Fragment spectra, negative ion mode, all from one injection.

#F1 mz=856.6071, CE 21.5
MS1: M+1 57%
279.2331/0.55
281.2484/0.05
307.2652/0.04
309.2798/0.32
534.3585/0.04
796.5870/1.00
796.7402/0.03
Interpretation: Level 3: PC 18:2_20:1 | C46H86NO8P | [M+HCOO]-. Elutes at 16.2 min.
Peak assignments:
- 796.5870 C45H83NO8P- loss of C2H4O2
- 309.2798 C20H37O2-
- 281.2484 C18H33O2-
- 279.2331 C18H31O2-

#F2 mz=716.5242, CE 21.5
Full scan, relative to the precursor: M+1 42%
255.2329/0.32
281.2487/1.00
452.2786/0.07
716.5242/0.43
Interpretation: Lipid: PE 16:0_18:1 (C39H76NO8P, [M-H]-). Elutes at 16.3 min.
Peak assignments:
- 716.5242 C39H75NO8P- precursor
- 452.2786 C21H43NO7P-
- 281.2487 C18H33O2-
- 255.2329 C16H31O2-

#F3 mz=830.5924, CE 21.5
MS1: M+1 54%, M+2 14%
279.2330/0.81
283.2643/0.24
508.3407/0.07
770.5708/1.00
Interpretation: Lipid: PC 18:0_18:2 (C44H84NO8P, [M+HCOO]-). Elutes at 16.4 min.
Peak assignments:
- 770.5708 C43H81NO8P- loss of C2H4O2
- 508.3407 C25H51NO7P-
- 283.2643 C18H35O2-
- 279.2330 C18H31O2-

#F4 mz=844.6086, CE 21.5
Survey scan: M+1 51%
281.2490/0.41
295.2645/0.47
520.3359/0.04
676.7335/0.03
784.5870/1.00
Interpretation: Fragments are those of a phosphatidylcholine. Mass fits PC 18:1_19:1, C45H86NO8P, as [M+HCOO]-. Elutes at 16.6 min.
Peak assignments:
- 784.5870 C44H83NO8P- loss of C2H4O2
- 295.2645 C19H35O2-
- 281.2490 C18H33O2-

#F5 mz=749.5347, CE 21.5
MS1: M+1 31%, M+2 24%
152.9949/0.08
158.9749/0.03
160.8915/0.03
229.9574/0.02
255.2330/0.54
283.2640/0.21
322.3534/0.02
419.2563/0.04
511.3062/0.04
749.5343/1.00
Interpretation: Head-group and chain ions give phosphatidylglycerol (or its isomer BMP): PG 16:0_18:0, C40H79O10P, [M-H]-. Elutes at 16.7 min.
Peak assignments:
- 749.5343 C40H78O10P- precursor
- 419.2563 C21H40O6P-
- 283.2640 C18H35O2-
- 255.2330 C16H31O2-
- 152.9949 C3H6O5P-

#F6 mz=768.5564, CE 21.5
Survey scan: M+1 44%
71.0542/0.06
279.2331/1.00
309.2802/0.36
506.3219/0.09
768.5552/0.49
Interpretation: Lipid: PE 18:2_20:1 (C43H80NO8P, [M-H]-). Elutes at 16.8 min.
Peak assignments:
- 768.5552 C43H79NO8P- precursor
- 309.2802 C20H37O2-
- 279.2331 C18H31O2-

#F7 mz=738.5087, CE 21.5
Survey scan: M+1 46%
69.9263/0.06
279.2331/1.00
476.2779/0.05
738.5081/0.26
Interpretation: [M-H]- of PE 18:2_18:2, C41H74NO8P (rule-based lipid annotation). Chain lengths come from the fragments; sn-positions and double-bond positions are open. Elutes at 16.8 min.
Peak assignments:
- 738.5081 C41H73NO8P- precursor
- 476.2779 C23H43NO7P-
- 279.2331 C18H31O2-

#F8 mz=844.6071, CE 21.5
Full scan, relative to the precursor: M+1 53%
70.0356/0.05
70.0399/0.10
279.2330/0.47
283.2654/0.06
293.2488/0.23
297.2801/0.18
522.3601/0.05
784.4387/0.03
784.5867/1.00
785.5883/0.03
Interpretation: Level 3: PC 37:2 | C45H86NO8P | [M+HCOO]-. Sum composition; the individual chains are not resolved. Elutes at 17.0 min.
Peak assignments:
- 784.5867 C44H83NO8P- loss of C2H4O2
- 297.2801 C19H37O2-
- 293.2488 C19H33O2-
- 279.2330 C18H31O2-

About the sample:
Sample origin: Solanum lycopersicum
MS platform: Thermo Q Exactive Plus Orbitrap
Strain: Moneymaker
Extract: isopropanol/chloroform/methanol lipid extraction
Material: roots
Treatment: control (no waterlogging)
Method: C30 reversed phase, negative mode
Title: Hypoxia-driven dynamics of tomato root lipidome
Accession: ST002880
